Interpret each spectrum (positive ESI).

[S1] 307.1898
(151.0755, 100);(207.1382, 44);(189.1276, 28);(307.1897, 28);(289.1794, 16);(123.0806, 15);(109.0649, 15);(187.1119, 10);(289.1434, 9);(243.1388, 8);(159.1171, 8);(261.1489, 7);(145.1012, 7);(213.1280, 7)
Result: Composition C18H27O4+; not identified further. (p = 1.00). Elutes at 7.1 min.
Assigned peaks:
m/z 109.0649 C7H9O+
m/z 123.0806 C8H11O+
m/z 145.1012 C11H13+
m/z 151.0755 C9H11O2+
m/z 159.1171 C12H15+
m/z 187.1119 C13H15O+
m/z 189.1276 C13H17O+
m/z 207.1382 C13H19O2+
m/z 213.1280 C15H17O+
m/z 243.1388 C16H19O2+
m/z 261.1489 C16H21O3+
m/z 289.1794 C18H25O3+
m/z 307.1897 C18H27O4+ (precursor)

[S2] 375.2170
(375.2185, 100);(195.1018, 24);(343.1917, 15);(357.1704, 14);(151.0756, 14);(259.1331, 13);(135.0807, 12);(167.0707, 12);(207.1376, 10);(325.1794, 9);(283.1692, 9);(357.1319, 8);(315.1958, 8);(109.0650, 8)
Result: Composition C22H31O5+; not identified further. Class: Prenol lipids. (p = 1.00). Elutes at 6.1 min.
Structure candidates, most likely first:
COC1=CC(C)C2CC3OC(=O)CC4C(C)=C(OC)CC(C2(C)C1=O)C34C as [M+H]+: 20%
Nigakilactone B, COC1=CC(C)C2CC3OC(=O)CC4C(C)C(OC)C(O)C(C2(C)C1=O)C34C as [M+H-H2O]+: 13%
other: 67%
Assigned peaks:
m/z 109.0650 C7H9O+
m/z 135.0807 C9H11O+
m/z 151.0756 C9H11O2+
m/z 167.0707 C9H11O3+
m/z 195.1018 C11H15O3+
m/z 207.1376 C13H19O2+
m/z 259.1331 C16H19O3+
m/z 283.1692 C19H23O2+
m/z 315.1958 C20H27O3+
m/z 325.1794 C21H25O3+
m/z 343.1917 C21H27O4+
m/z 375.2185 C22H31O5+ (precursor)

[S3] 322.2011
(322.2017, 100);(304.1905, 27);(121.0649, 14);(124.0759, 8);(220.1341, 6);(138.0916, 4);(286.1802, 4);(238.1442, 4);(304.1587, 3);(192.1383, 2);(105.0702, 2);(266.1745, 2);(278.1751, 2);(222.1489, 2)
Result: Composition C18H28NO4+; not identified further. (p = 1.00). Elutes at 7.0 min.
Assigned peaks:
m/z 105.0702 C8H9+
m/z 121.0649 C8H9O+
m/z 124.0759 C7H10NO+
m/z 138.0916 C8H12NO+
m/z 192.1383 C12H18NO+
m/z 220.1341 C13H18NO2+
m/z 222.1489 C13H20NO2+
m/z 238.1442 C13H20NO3+
m/z 266.1745 C15H24NO3+
m/z 278.1751 C16H24NO3+
m/z 286.1802 C18H24NO2+
m/z 304.1905 C18H26NO3+
m/z 322.2017 C18H28NO4+ (precursor)

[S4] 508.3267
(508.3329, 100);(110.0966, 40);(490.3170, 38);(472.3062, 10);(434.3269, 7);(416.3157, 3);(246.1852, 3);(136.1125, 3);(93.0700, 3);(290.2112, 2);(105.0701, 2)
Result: Not annotated. Elutes at 6.2 min.

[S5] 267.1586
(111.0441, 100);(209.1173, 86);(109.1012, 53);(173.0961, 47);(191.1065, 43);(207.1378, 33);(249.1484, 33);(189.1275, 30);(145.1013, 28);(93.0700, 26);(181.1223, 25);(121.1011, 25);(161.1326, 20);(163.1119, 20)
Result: Composition C15H23O4+; not identified further. (p = 1.00). Elutes at 6.6 min.
Assigned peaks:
m/z 93.0700 C7H9+
m/z 109.1012 C8H13+
m/z 111.0441 C6H7O2+
m/z 121.1011 C9H13+
m/z 145.1013 C11H13+
m/z 161.1326 C12H17+
m/z 163.1119 C11H15O+
m/z 173.0961 C12H13O+
m/z 181.1223 C11H17O2+
m/z 189.1275 C13H17O+
m/z 191.1065 C12H15O2+
m/z 207.1378 C13H19O2+
m/z 209.1173 C12H17O3+
m/z 249.1484 C15H21O3+

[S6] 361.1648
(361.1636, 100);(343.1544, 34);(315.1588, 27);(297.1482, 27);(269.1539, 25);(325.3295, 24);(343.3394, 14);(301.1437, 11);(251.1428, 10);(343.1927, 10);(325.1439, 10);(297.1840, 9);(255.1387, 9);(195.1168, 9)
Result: Composition C20H25O6+; not identified further. (p = 1.00). Elutes at 6.4 min.
Assigned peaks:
m/z 195.1168 C15H15+
m/z 251.1428 C18H19O+
m/z 255.1387 C17H19O2+
m/z 269.1539 C18H21O2+
m/z 297.1482 C19H21O3+
m/z 301.1437 C18H21O4+
m/z 315.1588 C19H23O4+
m/z 325.1439 C20H21O4+
m/z 343.1544 C20H23O5+
m/z 361.1636 C20H25O6+ (precursor)

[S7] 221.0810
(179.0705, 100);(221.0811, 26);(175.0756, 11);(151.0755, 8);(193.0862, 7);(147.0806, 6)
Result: Composition C12H13O4+; not identified further. (p = 1.00). Elutes at 6.3 min.
Assigned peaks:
m/z 147.0806 C10H11O+
m/z 151.0755 C9H11O2+
m/z 175.0756 C11H11O2+
m/z 179.0705 C10H11O3+
m/z 193.0862 C11H13O3+
m/z 221.0811 C12H13O4+ (precursor)

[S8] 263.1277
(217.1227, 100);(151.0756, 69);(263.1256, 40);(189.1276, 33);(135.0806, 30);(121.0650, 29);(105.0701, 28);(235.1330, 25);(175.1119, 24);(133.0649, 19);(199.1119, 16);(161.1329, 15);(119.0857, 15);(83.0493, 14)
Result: Composition C15H19O4+; not identified further. (p = 1.00). Elutes at 6.3 min.
Assigned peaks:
m/z 83.0493 C5H7O+
m/z 105.0701 C8H9+
m/z 119.0857 C9H11+
m/z 121.0650 C8H9O+
m/z 133.0649 C9H9O+
m/z 135.0806 C9H11O+
m/z 151.0756 C9H11O2+
m/z 161.1329 C12H17+
m/z 175.1119 C12H15O+
m/z 189.1276 C13H17O+
m/z 199.1119 C14H15O+
m/z 217.1227 C14H17O2+
m/z 235.1330 C14H19O3+
m/z 263.1256 C15H19O4+ (precursor)

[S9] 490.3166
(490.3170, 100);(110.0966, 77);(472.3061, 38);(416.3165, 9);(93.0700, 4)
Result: Composition C28H44NO6+; not identified further. (p = 1.00). Elutes at 7.0 min.
Assigned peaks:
m/z 93.0700 C7H9+
m/z 110.0966 C7H12N+
m/z 416.3165 C26H42NO3+
m/z 472.3061 C28H42NO5+
m/z 490.3170 C28H44NO6+ (precursor)

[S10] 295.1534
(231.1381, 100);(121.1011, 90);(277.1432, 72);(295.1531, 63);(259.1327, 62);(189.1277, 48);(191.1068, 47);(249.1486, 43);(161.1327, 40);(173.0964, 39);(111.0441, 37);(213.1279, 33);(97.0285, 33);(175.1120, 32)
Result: Likely formula C16H22O5 ([M+H]+, ion C16H23O5+). (p = 0.96). Elutes at 6.9 min.
Assigned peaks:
m/z 97.0285 C5H5O2+
m/z 111.0441 C6H7O2+
m/z 121.1011 C9H13+
m/z 161.1327 C12H17+
m/z 173.0964 C12H13O+
m/z 175.1120 C12H15O+
m/z 189.1277 C13H17O+
m/z 191.1068 C12H15O2+
m/z 213.1279 C15H17O+
m/z 231.1381 C15H19O2+
m/z 249.1486 C15H21O3+
m/z 259.1327 C16H19O3+
m/z 277.1432 C16H21O4+
m/z 295.1531 C16H23O5+ (precursor)

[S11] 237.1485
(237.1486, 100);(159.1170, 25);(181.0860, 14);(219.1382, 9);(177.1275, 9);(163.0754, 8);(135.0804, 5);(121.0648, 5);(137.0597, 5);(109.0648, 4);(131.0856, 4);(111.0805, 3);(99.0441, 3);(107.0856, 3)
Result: Likely formula C14H20O3 ([M+H]+, ion C14H21O3+). (p = 0.90). Elutes at 6.5 min.
Assigned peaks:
m/z 99.0441 C5H7O2+
m/z 107.0856 C8H11+
m/z 109.0648 C7H9O+
m/z 111.0805 C7H11O+
m/z 121.0648 C8H9O+
m/z 131.0856 C10H11+
m/z 135.0804 C9H11O+
m/z 137.0597 C8H9O2+
m/z 159.1170 C12H15+
m/z 163.0754 C10H11O2+
m/z 177.1275 C12H17O+
m/z 181.0860 C10H13O3+
m/z 219.1382 C14H19O2+
m/z 237.1486 C14H21O3+ (precursor)

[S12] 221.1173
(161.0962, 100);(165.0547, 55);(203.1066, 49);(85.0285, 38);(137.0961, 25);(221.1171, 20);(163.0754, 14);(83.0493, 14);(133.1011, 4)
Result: Composition C13H17O3+; not identified further. (p = 1.00). Elutes at 6.6 min.
Assigned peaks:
m/z 83.0493 C5H7O+
m/z 85.0285 C4H5O2+
m/z 133.1011 C10H13+
m/z 137.0961 C9H13O+
m/z 161.0962 C11H13O+
m/z 163.0754 C10H11O2+
m/z 165.0547 C9H9O3+
m/z 203.1066 C13H15O2+
m/z 221.1171 C13H17O3+ (precursor)

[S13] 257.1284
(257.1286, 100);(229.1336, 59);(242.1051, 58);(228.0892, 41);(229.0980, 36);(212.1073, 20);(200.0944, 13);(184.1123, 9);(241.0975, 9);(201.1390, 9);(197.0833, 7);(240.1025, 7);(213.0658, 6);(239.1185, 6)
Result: Composition C15H17N2O2+; not identified further. (p = 1.00). Elutes at 7.3 min.
Assigned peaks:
m/z 184.1123 C13H14N+
m/z 197.0833 C13H11NO+•
m/z 200.0944 C12H12N2O+•
m/z 201.1390 C13H17N2+
m/z 212.1073 C14H14NO+
m/z 213.0658 C12H9N2O2+
m/z 228.0892 C13H12N2O2+•
m/z 229.0980 C13H13N2O2+
m/z 229.1336 C14H17N2O+
m/z 239.1185 C15H15N2O+
m/z 240.1025 C15H14NO2+
m/z 241.0975 C14H13N2O2+
m/z 242.1051 C14H14N2O2+•
m/z 257.1286 C15H17N2O2+ (precursor)

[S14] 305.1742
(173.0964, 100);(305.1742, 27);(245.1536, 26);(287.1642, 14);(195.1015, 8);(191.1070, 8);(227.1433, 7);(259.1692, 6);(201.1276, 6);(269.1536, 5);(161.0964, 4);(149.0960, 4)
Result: Composition C18H25O4+; not identified further. (p = 1.00). Elutes at 7.4 min.
Assigned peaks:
m/z 149.0960 C10H13O+
m/z 161.0964 C11H13O+
m/z 173.0964 C12H13O+
m/z 191.1070 C12H15O2+
m/z 195.1015 C11H15O3+
m/z 201.1276 C14H17O+
m/z 227.1433 C16H19O+
m/z 245.1536 C16H21O2+
m/z 259.1692 C17H23O2+
m/z 269.1536 C18H21O2+
m/z 287.1642 C18H23O3+
m/z 305.1742 C18H25O4+ (precursor)

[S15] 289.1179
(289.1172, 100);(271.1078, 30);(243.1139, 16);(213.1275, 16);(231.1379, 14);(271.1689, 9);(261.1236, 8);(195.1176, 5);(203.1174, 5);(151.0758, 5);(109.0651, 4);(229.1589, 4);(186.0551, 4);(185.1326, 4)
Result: Likely formula C15H16N2O4 ([M+H]+, ion C15H17N2O4+). (p = 0.96). Elutes at 7.6 min.
Assigned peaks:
m/z 109.0651 C7H9O+
m/z 151.0758 C9H11O2+
m/z 185.1326 C14H17+
m/z 186.0551 C11H8NO2+
m/z 203.1174 C12H15N2O+
m/z 243.1139 C14H15N2O2+
m/z 261.1236 C14H17N2O3+
m/z 271.1078 C15H15N2O3+
m/z 289.1172 C15H17N2O4+ (precursor)

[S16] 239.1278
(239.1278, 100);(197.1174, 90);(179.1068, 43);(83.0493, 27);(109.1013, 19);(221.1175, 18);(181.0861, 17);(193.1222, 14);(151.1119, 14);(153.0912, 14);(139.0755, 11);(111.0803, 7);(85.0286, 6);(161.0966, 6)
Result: Likely formula C13H18O4 ([M+H]+, ion C13H19O4+). (p = 0.97). Elutes at 7.6 min.
Assigned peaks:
m/z 83.0493 C5H7O+
m/z 85.0286 C4H5O2+
m/z 109.1013 C8H13+
m/z 111.0803 C7H11O+
m/z 139.0755 C8H11O2+
m/z 151.1119 C10H15O+
m/z 153.0912 C9H13O2+
m/z 161.0966 C11H13O+
m/z 179.1068 C11H15O2+
m/z 181.0861 C10H13O3+
m/z 193.1222 C12H17O2+
m/z 197.1174 C11H17O3+
m/z 221.1175 C13H17O3+
m/z 239.1278 C13H19O4+ (precursor)

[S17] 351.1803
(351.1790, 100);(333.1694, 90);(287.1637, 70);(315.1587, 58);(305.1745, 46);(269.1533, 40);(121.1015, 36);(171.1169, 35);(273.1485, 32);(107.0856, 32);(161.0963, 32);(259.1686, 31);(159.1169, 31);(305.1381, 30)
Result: Likely formula C19H26O6 ([M+H]+, ion C19H27O6+). (p = 0.92). Elutes at 6.8 min.
Assigned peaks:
m/z 107.0856 C8H11+
m/z 121.1015 C9H13+
m/z 159.1169 C12H15+
m/z 161.0963 C11H13O+
m/z 171.1169 C13H15+
m/z 259.1686 C17H23O2+
m/z 269.1533 C18H21O2+
m/z 273.1485 C17H21O3+
m/z 287.1637 C18H23O3+
m/z 305.1381 C17H21O5+
m/z 305.1745 C18H25O4+
m/z 315.1587 C19H23O4+
m/z 333.1694 C19H25O5+
m/z 351.1790 C19H27O6+ (precursor)

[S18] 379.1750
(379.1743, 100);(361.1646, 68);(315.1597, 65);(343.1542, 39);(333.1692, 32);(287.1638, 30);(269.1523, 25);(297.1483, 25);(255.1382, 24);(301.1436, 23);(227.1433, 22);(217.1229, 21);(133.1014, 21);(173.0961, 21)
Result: Likely formula C20H26O7 ([M+H]+, ion C20H27O7+). (p = 0.91). Elutes at 6.5 min.
Assigned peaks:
m/z 133.1014 C10H13+
m/z 173.0961 C12H13O+
m/z 217.1229 C14H17O2+
m/z 227.1433 C16H19O+
m/z 255.1382 C17H19O2+
m/z 287.1638 C18H23O3+
m/z 297.1483 C19H21O3+
m/z 301.1436 C18H21O4+
m/z 315.1597 C19H23O4+
m/z 333.1692 C19H25O5+
m/z 343.1542 C20H23O5+
m/z 361.1646 C20H25O6+
m/z 379.1743 C20H27O7+ (precursor)

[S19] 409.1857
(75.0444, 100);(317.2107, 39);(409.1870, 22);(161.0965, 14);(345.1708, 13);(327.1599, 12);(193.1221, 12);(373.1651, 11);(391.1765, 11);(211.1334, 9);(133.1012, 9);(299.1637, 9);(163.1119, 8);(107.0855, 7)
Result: Likely formula C21H28O8 ([M+H]+, ion C21H29O8+). (p = 0.83). Elutes at 6.1 min.
Assigned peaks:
m/z 75.0444 C3H7O2+
m/z 107.0855 C8H11+
m/z 133.1012 C10H13+
m/z 161.0965 C11H13O+
m/z 163.1119 C11H15O+
m/z 193.1221 C12H17O2+
m/z 211.1334 C12H19O3+
m/z 299.1637 C19H23O3+
m/z 327.1599 C20H23O4+
m/z 345.1708 C20H25O5+
m/z 373.1651 C21H25O6+
m/z 391.1765 C21H27O7+
m/z 409.1870 C21H29O8+ (precursor)

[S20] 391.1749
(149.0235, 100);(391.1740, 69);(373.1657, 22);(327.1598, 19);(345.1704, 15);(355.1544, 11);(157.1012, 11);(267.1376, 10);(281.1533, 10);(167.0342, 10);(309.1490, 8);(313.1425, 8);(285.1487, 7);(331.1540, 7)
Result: Likely formula C21H26O7 ([M+H]+, ion C21H27O7+). (p = 0.80). Elutes at 6.3 min.
Assigned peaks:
m/z 149.0235 C8H5O3+
m/z 157.1012 C12H13+
m/z 167.0342 C8H7O4+
m/z 267.1376 C18H19O2+
m/z 281.1533 C19H21O2+
m/z 285.1487 C18H21O3+
m/z 309.1490 C20H21O3+
m/z 313.1425 C19H21O4+
m/z 327.1598 C20H23O4+
m/z 331.1540 C19H23O5+
m/z 345.1704 C20H25O5+
m/z 355.1544 C21H23O5+
m/z 373.1657 C21H25O6+
m/z 391.1740 C21H27O7+ (precursor)

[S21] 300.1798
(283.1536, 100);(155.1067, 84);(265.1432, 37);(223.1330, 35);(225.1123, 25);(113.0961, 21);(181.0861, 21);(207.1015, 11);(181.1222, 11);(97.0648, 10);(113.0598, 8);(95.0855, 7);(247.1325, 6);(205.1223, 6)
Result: Likely formula C15H22O5 ([M+NH4]+, ion C15H26NO5+). (p = 0.99). Elutes at 6.5 min.
Assigned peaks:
m/z 95.0855 C7H11+
m/z 97.0648 C6H9O+
m/z 113.0598 C6H9O2+
m/z 113.0961 C7H13O+
m/z 155.1067 C9H15O2+
m/z 181.0861 C10H13O3+
m/z 181.1222 C11H17O2+
m/z 205.1223 C13H17O2+
m/z 207.1015 C12H15O3+
m/z 223.1330 C13H19O3+
m/z 225.1123 C12H17O4+
m/z 247.1325 C15H19O3+
m/z 265.1432 C15H21O4+
m/z 283.1536 C15H23O5+

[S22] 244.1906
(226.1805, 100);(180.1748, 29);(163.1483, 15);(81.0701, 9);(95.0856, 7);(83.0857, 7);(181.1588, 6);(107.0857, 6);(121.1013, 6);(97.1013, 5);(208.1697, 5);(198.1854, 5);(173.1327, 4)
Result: Likely formula C13H25NO3 ([M+H]+, ion C13H26NO3+). (p = 0.99). Elutes at 7.3 min.
Structure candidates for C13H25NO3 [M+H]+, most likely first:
13-amino-13-oxotridecanoic acid, NC(=O)CCCCCCCCCCCC(=O)O (in silico): 21%
other: 79%
Assigned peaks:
m/z 81.0701 C6H9+
m/z 83.0857 C6H11+
m/z 95.0856 C7H11+
m/z 97.1013 C7H13+
m/z 107.0857 C8H11+
m/z 121.1013 C9H13+
m/z 163.1483 C12H19+
m/z 173.1327 C13H17+
m/z 180.1748 C12H22N+
m/z 181.1588 C12H21O+
m/z 198.1854 C12H24NO+
m/z 208.1697 C13H22NO+
m/z 226.1805 C13H24NO2+

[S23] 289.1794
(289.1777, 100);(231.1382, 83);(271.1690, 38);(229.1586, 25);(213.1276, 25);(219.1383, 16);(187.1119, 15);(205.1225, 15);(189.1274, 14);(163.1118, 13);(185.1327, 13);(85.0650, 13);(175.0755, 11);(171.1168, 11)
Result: No annotation. Elutes at 7.2 min.

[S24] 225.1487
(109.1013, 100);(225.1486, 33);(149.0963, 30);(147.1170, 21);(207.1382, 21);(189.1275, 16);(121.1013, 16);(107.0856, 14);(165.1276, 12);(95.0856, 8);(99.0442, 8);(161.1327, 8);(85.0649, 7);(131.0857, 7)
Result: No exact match. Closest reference: 7-methylidene-10-oxo-4-propan-2-ylundec-5-enoic acid, C=C(C=CC(CCC(=O)O)C(C)C)CCC(C)=O ([M+H]+ 253.1798), shifted by -28.0313 (-C2H4). 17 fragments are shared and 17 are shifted. Ion C13H21O3+, neutral C13H20O3. The scaffold is a hypothesis. Elutes at 7.0 min.
Assigned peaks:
m/z 85.0649 C5H9O+
m/z 95.0856 C7H11+
m/z 99.0442 C5H7O2+
m/z 107.0856 C8H11+
m/z 109.1013 C8H13+
m/z 121.1013 C9H13+
m/z 131.0857 C10H11+
m/z 147.1170 C11H15+
m/z 149.0963 C10H13O+
m/z 161.1327 C12H17+
m/z 165.1276 C11H17O+
m/z 189.1275 C13H17O+
m/z 207.1382 C13H19O2+
m/z 225.1486 C13H21O3+ (precursor)

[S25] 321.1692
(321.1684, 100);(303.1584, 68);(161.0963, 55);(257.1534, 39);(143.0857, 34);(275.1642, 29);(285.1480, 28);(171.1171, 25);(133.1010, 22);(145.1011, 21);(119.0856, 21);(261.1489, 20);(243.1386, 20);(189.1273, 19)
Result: Likely formula C18H24O5 ([M+H]+, ion C18H25O5+). (p = 0.87). Elutes at 6.6 min.
Assigned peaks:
m/z 119.0856 C9H11+
m/z 133.1010 C10H13+
m/z 143.0857 C11H11+
m/z 145.1011 C11H13+
m/z 161.0963 C11H13O+
m/z 171.1171 C13H15+
m/z 189.1273 C13H17O+
m/z 243.1386 C16H19O2+
m/z 257.1534 C17H21O2+
m/z 261.1489 C16H21O3+
m/z 275.1642 C17H23O3+
m/z 285.1480 C18H21O3+
m/z 303.1584 C18H23O4+
m/z 321.1684 C18H25O5+ (precursor)

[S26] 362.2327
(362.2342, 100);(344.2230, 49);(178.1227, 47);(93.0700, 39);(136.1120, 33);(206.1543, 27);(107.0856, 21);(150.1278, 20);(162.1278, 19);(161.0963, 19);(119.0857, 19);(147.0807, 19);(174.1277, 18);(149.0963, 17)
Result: Likely formula C21H31NO4 ([M+H]+, ion C21H32NO4+). (p = 0.83). Elutes at 6.9 min.
Assigned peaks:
m/z 93.0700 C7H9+
m/z 107.0856 C8H11+
m/z 119.0857 C9H11+
m/z 136.1120 C9H14N+
m/z 147.0807 C10H11O+
m/z 149.0963 C10H13O+
m/z 150.1278 C10H16N+
m/z 161.0963 C11H13O+
m/z 162.1278 C11H16N+
m/z 174.1277 C12H16N+
m/z 178.1227 C11H16NO+
m/z 206.1543 C13H20NO+
m/z 344.2230 C21H30NO3+
m/z 362.2342 C21H32NO4+ (precursor)

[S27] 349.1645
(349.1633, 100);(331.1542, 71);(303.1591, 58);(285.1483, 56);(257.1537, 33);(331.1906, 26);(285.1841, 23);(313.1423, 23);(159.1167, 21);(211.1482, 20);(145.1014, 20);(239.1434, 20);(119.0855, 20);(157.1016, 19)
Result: Likely formula C19H24O6 ([M+H]+, ion C19H25O6+). (p = 0.88). Elutes at 6.7 min.
Assigned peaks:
m/z 119.0855 C9H11+
m/z 145.1014 C11H13+
m/z 157.1016 C12H13+
m/z 159.1167 C12H15+
m/z 211.1482 C16H19+
m/z 239.1434 C17H19O+
m/z 257.1537 C17H21O2+
m/z 285.1483 C18H21O3+
m/z 303.1591 C18H23O4+
m/z 331.1542 C19H23O5+
m/z 349.1633 C19H25O6+ (precursor)

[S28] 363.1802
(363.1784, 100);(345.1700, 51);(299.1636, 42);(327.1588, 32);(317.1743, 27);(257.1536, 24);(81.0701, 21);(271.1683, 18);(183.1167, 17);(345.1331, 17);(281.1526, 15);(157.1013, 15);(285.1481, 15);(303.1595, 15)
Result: Likely formula C20H26O6 ([M+H]+, ion C20H27O6+). (p = 0.90). Elutes at 6.6 min.
Assigned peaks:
m/z 81.0701 C6H9+
m/z 157.1013 C12H13+
m/z 183.1167 C14H15+
m/z 257.1536 C17H21O2+
m/z 285.1481 C18H21O3+
m/z 299.1636 C19H23O3+
m/z 303.1595 C18H23O4+
m/z 317.1743 C19H25O4+
m/z 327.1588 C20H23O4+
m/z 345.1700 C20H25O5+
m/z 363.1784 C20H27O6+ (precursor)

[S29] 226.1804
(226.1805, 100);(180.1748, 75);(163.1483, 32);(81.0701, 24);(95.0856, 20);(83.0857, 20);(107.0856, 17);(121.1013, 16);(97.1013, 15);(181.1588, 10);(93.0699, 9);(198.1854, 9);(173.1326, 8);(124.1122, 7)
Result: Level 3: related to the [M+H-H2O]+ ion of Brassylic acid, O=C(O)CCCCCCCCCCCC(=O)O, with +HN -O (-0.9840 Da). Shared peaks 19, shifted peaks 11. Ion formula C13H24NO2+. Most simply O replaced by NH (such as acid to amide), position undetermined. The scaffold is a hypothesis. Elutes at 7.3 min.
Assigned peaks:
m/z 81.0701 C6H9+
m/z 83.0857 C6H11+
m/z 93.0699 C7H9+
m/z 95.0856 C7H11+
m/z 97.1013 C7H13+
m/z 107.0856 C8H11+
m/z 121.1013 C9H13+
m/z 124.1122 C8H14N+
m/z 163.1483 C12H19+
m/z 173.1326 C13H17+
m/z 180.1748 C12H22N+
m/z 181.1588 C12H21O+
m/z 226.1805 C13H24NO2+ (precursor)

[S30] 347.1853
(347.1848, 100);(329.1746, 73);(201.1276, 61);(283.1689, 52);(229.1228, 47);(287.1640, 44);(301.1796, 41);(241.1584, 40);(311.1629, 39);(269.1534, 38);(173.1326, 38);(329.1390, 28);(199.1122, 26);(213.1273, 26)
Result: Composition C20H27O5+; not identified further. (p = 1.00). Elutes at 6.7 min.
Assigned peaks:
m/z 173.1326 C13H17+
m/z 199.1122 C14H15O+
m/z 201.1276 C14H17O+
m/z 213.1273 C15H17O+
m/z 229.1228 C15H17O2+
m/z 241.1584 C17H21O+
m/z 269.1534 C18H21O2+
m/z 283.1689 C19H23O2+
m/z 287.1640 C18H23O3+
m/z 301.1796 C19H25O3+
m/z 329.1746 C20H25O4+
m/z 347.1848 C20H27O5+ (precursor)

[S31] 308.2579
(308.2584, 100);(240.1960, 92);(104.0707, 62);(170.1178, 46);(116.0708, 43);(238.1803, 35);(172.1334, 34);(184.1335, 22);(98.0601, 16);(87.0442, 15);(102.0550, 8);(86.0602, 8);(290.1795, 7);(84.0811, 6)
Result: Composition C19H34NO2+; not identified further. (p = 1.00). Elutes at 7.0 min.
Assigned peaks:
m/z 84.0811 C5H10N+
m/z 86.0602 C4H8NO+
m/z 87.0442 C4H7O2+
m/z 98.0601 C5H8NO+
m/z 102.0550 C4H8NO2+
m/z 104.0707 C4H10NO2+
m/z 116.0708 C5H10NO2+
m/z 170.1178 C9H16NO2+
m/z 172.1334 C9H18NO2+
m/z 184.1335 C10H18NO2+
m/z 238.1803 C14H24NO2+
m/z 240.1960 C14H26NO2+
m/z 308.2584 C19H34NO2+ (precursor)

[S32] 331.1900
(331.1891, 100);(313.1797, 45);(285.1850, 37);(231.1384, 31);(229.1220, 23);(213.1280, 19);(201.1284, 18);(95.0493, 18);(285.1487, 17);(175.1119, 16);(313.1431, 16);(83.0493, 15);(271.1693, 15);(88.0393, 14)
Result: Composition C20H27O4+; not identified further. (p = 0.99). Elutes at 7.1 min.
Assigned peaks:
m/z 83.0493 C5H7O+
m/z 95.0493 C6H7O+
m/z 175.1119 C12H15O+
m/z 201.1284 C14H17O+
m/z 213.1280 C15H17O+
m/z 229.1220 C15H17O2+
m/z 231.1384 C15H19O2+
m/z 271.1693 C18H23O2+
m/z 285.1487 C18H21O3+
m/z 285.1850 C19H25O2+
m/z 313.1797 C20H25O3+
m/z 331.1891 C20H27O4+ (precursor)

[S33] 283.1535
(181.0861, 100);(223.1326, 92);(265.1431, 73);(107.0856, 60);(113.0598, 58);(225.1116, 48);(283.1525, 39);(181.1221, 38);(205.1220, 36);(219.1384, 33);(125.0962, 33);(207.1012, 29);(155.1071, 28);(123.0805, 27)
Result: Composition C15H23O5+; not identified further. (p = 1.00). Elutes at 6.5 min.
Assigned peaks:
m/z 107.0856 C8H11+
m/z 113.0598 C6H9O2+
m/z 123.0805 C8H11O+
m/z 125.0962 C8H13O+
m/z 155.1071 C9H15O2+
m/z 181.0861 C10H13O3+
m/z 181.1221 C11H17O2+
m/z 205.1220 C13H17O2+
m/z 207.1012 C12H15O3+
m/z 219.1384 C14H19O2+
m/z 223.1326 C13H19O3+
m/z 225.1116 C12H17O4+
m/z 265.1431 C15H21O4+
m/z 283.1525 C15H23O5+ (precursor)

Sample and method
Source given for the study: environmental samples
Mass spectrometer: Q Exactive
Extract: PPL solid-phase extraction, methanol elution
Material: seawater dissolved organic matter
Method: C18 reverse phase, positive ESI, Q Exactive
Latitude and longitude as deposited: 34.85 N, 121.54 W
Project: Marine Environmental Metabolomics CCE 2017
